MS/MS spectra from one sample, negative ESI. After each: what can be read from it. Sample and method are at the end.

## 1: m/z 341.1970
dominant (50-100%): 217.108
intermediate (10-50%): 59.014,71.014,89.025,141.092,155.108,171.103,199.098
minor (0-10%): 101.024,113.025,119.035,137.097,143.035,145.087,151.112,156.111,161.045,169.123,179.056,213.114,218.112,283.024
Ion C18H29O6-, likely [M-H]- of C18H30O6; structure open. CE 27.5.
Fragment ions: 59.014 = C2H3O2- | 71.014 = C3H3O2- | 89.025 = C3H5O3- | 101.024 = C4H5O3- | 113.025 = C5H5O3- | 141.092 = C8H13O2- | 145.087 = C7H13O3- (loss of C11H16O3) | 155.108 = C9H15O2- (loss of C9H14O4) | 169.123 = C10H17O2- (loss of C8H12O4) | 171.103 = C9H15O3- (loss of C9H14O3) | 199.098 = C10H15O4- (loss of C8H14O2) | 213.114 = C11H17O4- (loss of C7H12O2) | 217.108 = C10H17O5- (loss of C8H12O)

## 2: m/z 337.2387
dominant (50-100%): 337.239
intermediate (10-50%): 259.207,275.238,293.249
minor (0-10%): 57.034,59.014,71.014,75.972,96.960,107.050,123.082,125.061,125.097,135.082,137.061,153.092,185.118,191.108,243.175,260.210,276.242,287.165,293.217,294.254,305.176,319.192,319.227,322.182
Ion C20H33O4-, likely [M-H]- of C20H34O4; structure open. CE 27.5.
Fragment ions: 59.014 = C2H3O2- | 107.050 = C7H7O- | 123.082 = C8H11O- | 125.061 = C7H9O2- | 125.097 = C8H13O- | 135.082 = C9H11O- | 137.061 = C8H9O2- | 153.092 = C9H13O2- (loss of C11H20O2) | 185.118 = C10H17O3- (loss of C10H16O) | 259.207 = C18H27O- (loss of C2H6O3) | 275.238 = C19H31O- (loss of CH2O3) | 293.249 = C19H33O2- (loss of CO2) | 337.239 = precursor

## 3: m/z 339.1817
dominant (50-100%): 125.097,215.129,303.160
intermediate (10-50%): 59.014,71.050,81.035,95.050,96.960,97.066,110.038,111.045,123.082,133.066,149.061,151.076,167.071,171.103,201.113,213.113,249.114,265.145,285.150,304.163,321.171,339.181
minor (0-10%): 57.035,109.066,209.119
Composition C18H27O6-; not identified further. CE 27.5.
Fragment ions: 57.035 = C3H5O- | 59.014 = C2H3O2- | 71.050 = C4H7O- | 81.035 = C5H5O- | 95.050 = C6H7O- | 97.066 = C6H9O- | 109.066 = C7H9O- | 110.038 = C6H6O2-• | 111.045 = C6H7O2- | 123.082 = C8H11O- | 125.097 = C8H13O- | 133.066 = C9H9O- | 149.061 = C9H9O2- (loss of C9H18O4) | 151.076 = C9H11O2- (loss of C9H16O4) | 167.071 = C9H11O3- (loss of C9H16O3) | 171.103 = C9H15O3- (loss of C9H12O3) | 201.113 = C10H17O4- (loss of C8H10O2) | 209.119 = C12H17O3- (loss of C6H10O3) | 213.113 = C11H17O4- (loss of C7H10O2) | 215.129 = C11H19O4- (loss of C7H8O2) | 249.114 = C14H17O4- (loss of C4H10O2) | 265.145 = C15H21O4- (loss of C3H6O2) | 285.150 = C18H21O3- (loss of 3 H2O) | 303.160 = C18H23O4- (loss of 2 H2O) | 321.171 = C18H25O5- (loss of H2O) | 339.181 = precursor

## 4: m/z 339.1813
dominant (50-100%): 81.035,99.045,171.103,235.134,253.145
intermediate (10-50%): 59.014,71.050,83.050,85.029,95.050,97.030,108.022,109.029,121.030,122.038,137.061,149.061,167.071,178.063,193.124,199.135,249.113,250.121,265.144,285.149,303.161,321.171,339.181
Composition C18H27O6-; not identified further. CE 27.5.
Fragment ions: 59.014 = C2H3O2- | 71.050 = C4H7O- | 81.035 = C5H5O- | 83.050 = C5H7O- | 85.029 = C4H5O2- | 95.050 = C6H7O- | 97.030 = C5H5O2- | 99.045 = C5H7O2- | 108.022 = C6H4O2-• | 109.029 = C6H5O2- | 121.030 = C7H5O2- | 122.038 = C7H6O2-• | 137.061 = C8H9O2- | 149.061 = C9H9O2- (loss of C9H18O4) | 167.071 = C9H11O3- (loss of C9H16O3) | 171.103 = C9H15O3- (loss of C9H12O3) | 178.063 = C10H10O3-• | 193.124 = C12H17O2- (loss of C6H10O4) | 199.135 = C11H19O3- (loss of C7H8O3) | 235.134 = C14H19O3- (loss of C4H8O3) | 249.113 = C14H17O4- (loss of C4H10O2) | 250.121 = C14H18O4-• | 253.145 = C14H21O4- (loss of C4H6O2) | 285.149 = C18H21O3- (loss of 3 H2O) | 303.161 = C18H23O4- (loss of 2 H2O) | 321.171 = C18H25O5- (loss of H2O) | 339.181 = precursor

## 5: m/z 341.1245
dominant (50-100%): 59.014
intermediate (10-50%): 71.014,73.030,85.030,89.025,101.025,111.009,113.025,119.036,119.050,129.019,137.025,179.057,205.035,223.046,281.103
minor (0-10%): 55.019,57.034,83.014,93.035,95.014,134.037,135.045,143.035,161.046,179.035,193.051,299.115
Composition C16H21O8-; not identified further. CE 27.5.
Fragment ions: 57.034 = C3H5O- | 59.014 = C2H3O2- | 71.014 = C3H3O2- | 73.030 = C3H5O2- | 83.014 = C4H3O2- | 85.030 = C4H5O2- | 89.025 = C3H5O3- | 93.035 = C6H5O- | 101.025 = C4H5O3- | 111.009 = C5H3O3- | 113.025 = C5H5O3- | 119.036 = C4H7O4- | 119.050 = C8H7O- | 129.019 = C5H5O4- | 135.045 = C8H7O2- | 137.025 = C7H5O3- | 143.035 = C6H7O4- (loss of C10H14O4) | 179.035 = C9H7O4- (loss of C7H14O4) | 179.057 = C6H11O6- (loss of C10H10O2) | 205.035 = C7H9O7- (loss of C9H12O) | 223.046 = C7H11O8- (loss of C9H10) | 281.103 = C14H17O6- (loss of C2H4O2)

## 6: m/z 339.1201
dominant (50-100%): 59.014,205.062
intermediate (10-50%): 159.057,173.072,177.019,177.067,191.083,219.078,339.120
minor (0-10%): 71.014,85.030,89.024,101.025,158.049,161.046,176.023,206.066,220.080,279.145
Ion C15H19N2O7-, likely [M-H]- of C15H20N2O7; structure open. Likely class: Diazanaphthalenes. CE 27.5.
Fragment ions: 59.014 = C2H3O2- | 71.014 = C3H3O2- | 101.025 = C4H5O3- | 159.057 = C9H7N2O- (loss of C6H12O6) | 173.072 = C10H9N2O- (loss of C5H10O6) | 177.019 = C9H5O4- (loss of C6H14N2O3) | 177.067 = C9H9N2O2- (loss of C6H10O5) | 191.083 = C10H11N2O2- (loss of C5H8O5) | 205.062 = C10H9N2O3- (loss of C5H10O4) | 219.078 = C11H11N2O3- (loss of C4H8O4) | 339.120 = precursor
Chance of each structure for C15H20N2O7 [M-H]-: 9% Cc1cc2[nH]c(=O)c(=O)n(CC(O)C(O)C(O)CO)c2cc1CO (in silico) | 3% Cc1cc2c(cc1CO)[nH]c(=O)c(=O)n2CC(O)C(O)C(O)CO (in silico) | 88% not listed

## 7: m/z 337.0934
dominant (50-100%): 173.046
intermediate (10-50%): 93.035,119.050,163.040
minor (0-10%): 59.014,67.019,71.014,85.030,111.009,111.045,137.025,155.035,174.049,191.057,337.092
[M-H]-, C16H18O8, O=C(C=Cc1ccc(O)cc1)OC1C(O)CC(O)(C(=O)O)CC1O, 4-P-Coumaroylquinic acid [level 2] Stereochemistry is not determined. Class: Organooxygen compounds. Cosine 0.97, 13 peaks. CE 27.5.
Fragment ions: 59.014 = C2H3O2- acetate or sugar cross-ring ion | 67.019 = C4H3O- | 71.014 = C3H3O2- | 85.030 = C4H5O2- | 93.035 = C6H5O- (*c1ccc(O)cc1) | 111.009 = C5H3O3- | 111.045 = C6H7O2- | 119.050 = C8H7O- (*C=Cc1ccc(O)cc1) | 137.025 = C7H5O3- | 155.035 = C7H7O4- (loss of C9H10O4) | 163.040 = C9H7O3- coumarate | 173.046 = C7H9O5- (*C1C(O)CC(O)(C(=O)O)CC1O) | 191.057 = C7H11O6- quinate | 337.092 = precursor

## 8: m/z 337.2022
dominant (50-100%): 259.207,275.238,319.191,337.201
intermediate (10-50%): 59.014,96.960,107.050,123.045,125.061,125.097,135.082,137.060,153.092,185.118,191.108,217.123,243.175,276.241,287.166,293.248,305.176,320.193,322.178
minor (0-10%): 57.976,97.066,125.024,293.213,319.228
Ion C19H29O5-, likely [M-H]- of C19H30O5; structure open. Likely class: Fatty Acyls. CE 27.5.
Fragment ions: 59.014 = C2H3O2- | 97.066 = C6H9O- | 107.050 = C7H7O- | 123.045 = C7H7O2- | 125.024 = C6H5O3- | 125.061 = C7H9O2- | 125.097 = C8H13O- | 135.082 = C9H11O- | 137.060 = C8H9O2- | 153.092 = C9H13O2- (loss of C10H16O3) | 185.118 = C10H17O3- (loss of C9H12O2) | 191.108 = C12H15O2- (loss of C7H14O3) | 217.123 = C14H17O2- (loss of C5H12O3) | 243.175 = C17H23O- (loss of C2H6O4) | 259.207 = C18H27O- (loss of CH2O4) | 287.166 = C18H23O3- (loss of CH6O2) | 293.213 = C18H29O3- (loss of CO2) | 305.176 = C18H25O4- (loss of CH4O) | 319.191 = C19H27O4- (loss of H2O) | 322.178 = C18H26O5-• | 337.201 = precursor

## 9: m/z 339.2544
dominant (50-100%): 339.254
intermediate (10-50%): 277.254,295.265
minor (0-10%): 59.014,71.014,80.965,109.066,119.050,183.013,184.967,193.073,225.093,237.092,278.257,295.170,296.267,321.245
Ion C20H35O4-, likely [M-H]- of C20H36O4; structure open. CE 27.5.
Fragment ions: 59.014 = C2H3O2- | 71.014 = C3H3O2- | 109.066 = C7H9O- | 119.050 = C8H7O- | 277.254 = C19H33O- (loss of CH2O3) | 295.265 = C19H35O2- (loss of CO2) | 321.245 = C20H33O3- (loss of H2O) | 339.254 = precursor

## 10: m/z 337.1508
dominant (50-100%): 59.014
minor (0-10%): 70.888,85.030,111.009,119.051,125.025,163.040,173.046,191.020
Composition C14H25O9-; not identified further. CE 27.5.
Fragment ions: 59.014 = C2H3O2- | 85.030 = C4H5O2- | 111.009 = C5H3O3- | 191.020 = C6H7O7- (loss of C8H18O2)

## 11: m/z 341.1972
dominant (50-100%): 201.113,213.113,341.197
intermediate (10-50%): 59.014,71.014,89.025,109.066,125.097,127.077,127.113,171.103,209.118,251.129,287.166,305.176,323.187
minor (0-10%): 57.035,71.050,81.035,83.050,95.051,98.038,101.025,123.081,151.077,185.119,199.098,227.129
Ion C18H29O6-, likely [M-H]- of C18H30O6; structure open. CE 27.5.
Fragment ions: 57.035 = C3H5O- | 59.014 = C2H3O2- | 71.014 = C3H3O2- | 71.050 = C4H7O- | 81.035 = C5H5O- | 83.050 = C5H7O- | 89.025 = C3H5O3- | 95.051 = C6H7O- | 101.025 = C4H5O3- | 109.066 = C7H9O- | 123.081 = C8H11O- | 125.097 = C8H13O- | 127.077 = C7H11O2- | 127.113 = C8H15O- | 151.077 = C9H11O2- (loss of C9H18O4) | 171.103 = C9H15O3- (loss of C9H14O3) | 185.119 = C10H17O3- (loss of C8H12O3) | 199.098 = C10H15O4- (loss of C8H14O2) | 201.113 = C10H17O4- (loss of C8H12O2) | 209.118 = C12H17O3- (loss of C6H12O3) | 213.113 = C11H17O4- (loss of C7H12O2) | 227.129 = C12H19O4- (loss of C6H10O2) | 251.129 = C14H19O4- (loss of C4H10O2) | 287.166 = C18H23O3- (loss of 3 H2O) | 305.176 = C18H25O4- (loss of 2 H2O) | 323.187 = C18H27O5- (loss of H2O) | 341.197 = precursor

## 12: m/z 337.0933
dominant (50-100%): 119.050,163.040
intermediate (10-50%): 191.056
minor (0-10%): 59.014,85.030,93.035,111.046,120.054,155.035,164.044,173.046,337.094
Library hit: 1,3,4-trihydroxy-5-[(E)-3-(4-hydroxyphenyl)prop-2-enoyl]oxycyclohexane-1-carboxylic acid; C16H18O8; [M-H]-; O=C(C=Cc1ccc(O)cc1)OC1CC(O)(C(=O)O)CC(O)C1O. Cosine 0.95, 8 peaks. CE 27.5.
Fragment ions: 85.030 = C4H5O2- | 93.035 = C6H5O- (*c1ccc(O)cc1) | 111.046 = C6H7O2- | 119.050 = C8H7O- (*C=Cc1ccc(O)cc1) | 155.035 = C7H7O4- (loss of C9H10O4) | 163.040 = C9H7O3- coumarate | 173.046 = C7H9O5- (*C1CC(O)(C(=O)O)CC(O)C1O) | 191.056 = C7H11O6- quinate | 337.094 = precursor

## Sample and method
Source given for the study: Phyllostachys edulis
Acquired on: Q Exactive
Project: Reference metabolome of Phyllostachys edulis, several tissues, redundant spectra removed
